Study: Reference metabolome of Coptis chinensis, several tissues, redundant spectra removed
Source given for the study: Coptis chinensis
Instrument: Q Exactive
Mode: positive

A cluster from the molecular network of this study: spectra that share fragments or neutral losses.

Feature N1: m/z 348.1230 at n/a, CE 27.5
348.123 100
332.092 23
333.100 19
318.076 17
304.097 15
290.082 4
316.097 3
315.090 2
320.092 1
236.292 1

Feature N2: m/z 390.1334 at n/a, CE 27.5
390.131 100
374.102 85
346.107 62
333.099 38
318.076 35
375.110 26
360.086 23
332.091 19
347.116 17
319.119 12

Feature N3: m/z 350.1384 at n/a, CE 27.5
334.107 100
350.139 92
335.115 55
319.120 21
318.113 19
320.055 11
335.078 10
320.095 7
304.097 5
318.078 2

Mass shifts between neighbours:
N1 to N2: +42.010, +C2H2O
N1 to N3: +2.015, +H2

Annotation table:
N1: [M]+ of Chelerythrine (C21H18NO4); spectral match. c1(OC)ccc2c(c[n+](C)c3c4cc5c(cc4ccc23)OCO5)c1OC. Class: Benzophenanthridine alkaloids.
N2: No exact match. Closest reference: a known compound, COc1c(O)ccc2c1C(OC)N(C)c1c-2ccc2cc3c(cc12)OCO3 ([M+H-H2O]+ 348.1230), shifted by +42.0106 (+C2H2O). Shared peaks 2, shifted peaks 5. Ion formula C23H20NO5+. Treat the relationship as a lead only.
N3: Ion formula C21H20NO4+; adduct and structure open. Class: Protoberberine alkaloids and derivatives.
